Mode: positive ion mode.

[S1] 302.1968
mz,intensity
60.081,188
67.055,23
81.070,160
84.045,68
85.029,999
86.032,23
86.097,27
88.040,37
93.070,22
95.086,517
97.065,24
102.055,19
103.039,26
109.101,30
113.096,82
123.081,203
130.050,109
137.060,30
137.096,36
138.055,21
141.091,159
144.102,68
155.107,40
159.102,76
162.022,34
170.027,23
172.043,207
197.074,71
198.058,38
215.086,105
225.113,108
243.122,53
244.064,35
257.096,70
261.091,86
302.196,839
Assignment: Level 3: CAR 8:1;O | C15H27NO5 | [M+H]+. Only the carbons, unsaturation and extra oxygens of the chain are known. Elutes at 1.8 min.

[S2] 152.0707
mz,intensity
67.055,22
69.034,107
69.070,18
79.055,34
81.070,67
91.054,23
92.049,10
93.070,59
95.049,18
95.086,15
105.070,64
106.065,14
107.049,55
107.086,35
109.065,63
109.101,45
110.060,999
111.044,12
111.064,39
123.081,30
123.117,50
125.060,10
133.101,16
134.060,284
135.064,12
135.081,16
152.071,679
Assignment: Composition C8H10NO2+; not identified further. Elutes at 1.9 min.

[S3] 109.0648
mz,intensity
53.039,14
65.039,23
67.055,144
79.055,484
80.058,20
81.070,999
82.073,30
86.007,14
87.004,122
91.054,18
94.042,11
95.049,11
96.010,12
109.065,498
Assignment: Composition C7H9O+; not identified further. Possibly formed in the source. Elutes at 2.1 min.

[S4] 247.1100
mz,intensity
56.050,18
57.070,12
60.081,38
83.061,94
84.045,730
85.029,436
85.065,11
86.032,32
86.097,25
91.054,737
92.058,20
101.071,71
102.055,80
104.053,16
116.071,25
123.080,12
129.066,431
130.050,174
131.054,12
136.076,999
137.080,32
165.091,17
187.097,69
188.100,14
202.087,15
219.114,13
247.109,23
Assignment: C13H15N2O3+; most likely C13H14N2O3 as [M+H]+. No structure assigned. Elutes at 1.9 min.
Chance of each structure: Phenylacetylglutamine, NC(=O)CCC(NC(=O)Cc1ccccc1)C(=O)O as [M+H-H2O]+: 0.08; Antineoplaston A10, O=C1CCC(NC(=O)Cc2ccccc2)C(=O)N1 as [M+H]+: 0.05; other: 0.87

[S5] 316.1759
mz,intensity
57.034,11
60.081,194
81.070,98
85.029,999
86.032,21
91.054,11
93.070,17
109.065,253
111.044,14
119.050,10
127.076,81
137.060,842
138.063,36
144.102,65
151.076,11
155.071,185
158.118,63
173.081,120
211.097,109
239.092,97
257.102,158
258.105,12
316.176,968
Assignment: [M+H]+ of CAR 8:2;O2, C15H25NO6 (rule-based lipid annotation). Elutes at 1.8 min.

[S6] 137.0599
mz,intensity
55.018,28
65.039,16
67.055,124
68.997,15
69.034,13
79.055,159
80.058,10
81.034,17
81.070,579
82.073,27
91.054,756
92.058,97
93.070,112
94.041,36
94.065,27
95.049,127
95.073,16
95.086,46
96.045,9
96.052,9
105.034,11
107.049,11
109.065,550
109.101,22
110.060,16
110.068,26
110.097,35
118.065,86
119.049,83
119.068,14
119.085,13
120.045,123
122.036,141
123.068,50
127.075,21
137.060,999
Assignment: Composition C8H9O2+; not identified further. Possibly formed in the source. Elutes at 1.9 min.

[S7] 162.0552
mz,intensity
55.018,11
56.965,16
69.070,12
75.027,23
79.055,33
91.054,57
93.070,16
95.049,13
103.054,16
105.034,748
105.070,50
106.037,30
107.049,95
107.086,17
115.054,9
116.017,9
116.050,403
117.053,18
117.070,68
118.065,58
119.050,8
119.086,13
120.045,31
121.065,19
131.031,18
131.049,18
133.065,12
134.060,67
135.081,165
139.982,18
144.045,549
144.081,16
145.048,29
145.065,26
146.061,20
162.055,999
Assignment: Composition C9H8NO2+; not identified further. Elutes at 1.9 min.
Chance of each structure: 2-phenyloxazol-5(4H)-one, O=C1CN=C(c2ccccc2)O1 as [M+H]+: 0.13; Hippuric acid, O=C(O)CNC(=O)c1ccccc1 as [M+H-H2O]+: 0.05; other: 0.82

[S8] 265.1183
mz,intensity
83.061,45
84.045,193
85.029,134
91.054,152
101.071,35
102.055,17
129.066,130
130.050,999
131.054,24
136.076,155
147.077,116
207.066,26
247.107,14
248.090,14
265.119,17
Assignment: Neutral formula C13H16N2O4 ([M+H]+); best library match Phenylacetylglutamine, SMILES NC(=O)CCC(NC(=O)Cc1ccccc1)C(=O)O. Stereochemistry is not determined. Class: Organic acids and derivatives / Carboxylic acids and derivatives. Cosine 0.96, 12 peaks. Elutes at 1.9 min.

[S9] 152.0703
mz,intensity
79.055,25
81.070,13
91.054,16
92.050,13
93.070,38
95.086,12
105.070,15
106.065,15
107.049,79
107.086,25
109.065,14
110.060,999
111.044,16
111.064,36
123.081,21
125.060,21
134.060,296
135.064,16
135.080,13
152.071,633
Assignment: Composition C8H10NO2+; not identified further. Elutes at 1.7 min.

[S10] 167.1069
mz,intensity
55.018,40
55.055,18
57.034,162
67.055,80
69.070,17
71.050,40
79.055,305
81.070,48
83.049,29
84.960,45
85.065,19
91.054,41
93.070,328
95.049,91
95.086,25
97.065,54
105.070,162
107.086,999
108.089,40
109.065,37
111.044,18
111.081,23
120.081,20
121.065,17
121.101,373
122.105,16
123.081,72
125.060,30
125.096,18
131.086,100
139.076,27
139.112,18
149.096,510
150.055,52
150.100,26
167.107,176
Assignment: Composition C10H15O2+; not identified further. Possibly formed in the source. Elutes at 2.1 min.

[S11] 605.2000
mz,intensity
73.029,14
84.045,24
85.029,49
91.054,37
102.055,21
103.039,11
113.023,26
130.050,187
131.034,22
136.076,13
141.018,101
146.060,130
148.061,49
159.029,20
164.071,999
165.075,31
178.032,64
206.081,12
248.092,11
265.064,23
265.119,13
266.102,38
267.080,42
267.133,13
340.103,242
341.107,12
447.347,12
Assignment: Not annotated. Elutes at 2.1 min.

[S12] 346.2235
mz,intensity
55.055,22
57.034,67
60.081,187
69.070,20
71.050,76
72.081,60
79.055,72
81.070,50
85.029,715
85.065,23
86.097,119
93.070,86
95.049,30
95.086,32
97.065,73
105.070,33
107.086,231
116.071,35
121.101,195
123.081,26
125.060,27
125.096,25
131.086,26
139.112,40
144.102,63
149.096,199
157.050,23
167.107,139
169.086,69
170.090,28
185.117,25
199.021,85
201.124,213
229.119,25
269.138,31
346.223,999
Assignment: [M+H]+ of CAR 10:1;O2, C17H31NO6 (rule-based lipid annotation). Elutes at 1.8 min.

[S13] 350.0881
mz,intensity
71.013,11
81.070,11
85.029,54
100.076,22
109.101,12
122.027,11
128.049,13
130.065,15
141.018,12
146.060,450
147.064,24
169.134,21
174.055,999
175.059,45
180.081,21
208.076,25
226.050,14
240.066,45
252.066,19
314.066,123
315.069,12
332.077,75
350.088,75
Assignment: C16H16NO8+; most likely C16H15NO8 as [M+H]+. No structure assigned. Elutes at 2.1 min.

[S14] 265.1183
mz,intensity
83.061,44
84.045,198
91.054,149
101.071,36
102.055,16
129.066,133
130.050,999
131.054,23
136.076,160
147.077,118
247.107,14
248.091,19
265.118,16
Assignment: C13H16N2O4, seen as [M+H]+. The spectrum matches Phenylacetylglutamine, NC(=O)CCC(NC(=O)Cc1ccccc1)C(=O)O (MSI level 2). Belongs to Organic acids and derivatives / Carboxylic acids and derivatives. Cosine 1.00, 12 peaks. Elutes at 1.8 min.

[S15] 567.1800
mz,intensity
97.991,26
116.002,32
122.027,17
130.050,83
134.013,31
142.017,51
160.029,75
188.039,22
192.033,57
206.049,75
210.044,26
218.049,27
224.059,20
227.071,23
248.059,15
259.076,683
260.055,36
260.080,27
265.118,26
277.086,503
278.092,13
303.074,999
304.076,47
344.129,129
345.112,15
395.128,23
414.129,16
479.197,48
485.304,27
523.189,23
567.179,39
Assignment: Unknown. Elutes at 1.7 min.

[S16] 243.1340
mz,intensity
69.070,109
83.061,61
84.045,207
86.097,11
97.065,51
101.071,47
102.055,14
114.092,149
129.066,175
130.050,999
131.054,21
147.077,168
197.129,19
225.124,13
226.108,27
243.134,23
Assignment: C11H19N2O4+; most likely C11H18N2O4 as [M+H]+. No structure assigned. Likely class: Carboxylic acids and derivatives. Elutes at 1.8 min.

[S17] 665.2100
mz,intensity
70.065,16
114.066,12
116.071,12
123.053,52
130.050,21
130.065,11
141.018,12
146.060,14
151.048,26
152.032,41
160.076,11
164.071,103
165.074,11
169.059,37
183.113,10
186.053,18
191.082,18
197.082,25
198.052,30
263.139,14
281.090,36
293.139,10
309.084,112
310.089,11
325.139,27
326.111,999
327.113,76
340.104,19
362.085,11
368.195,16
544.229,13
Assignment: Not annotated. Elutes at 2.1 min.

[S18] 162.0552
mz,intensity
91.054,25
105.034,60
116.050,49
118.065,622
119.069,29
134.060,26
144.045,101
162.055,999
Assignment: Putatively Indole-3-carboxylic acid (C9H7NO2, [M+H]+): O=C(O)c1c[nH]c2ccccc12. Belongs to Organoheterocyclic compounds > Indoles and derivatives. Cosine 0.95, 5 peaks. Elutes at 2.0 min.

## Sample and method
Organism: Homo sapiens
MS platform: Q Exactive
Material: urine
Method: C18 positive ESI, Q Exactive
Clinical group: healthy
Extract: methanol
Study: Amerindians UrbanizationGradient
Repository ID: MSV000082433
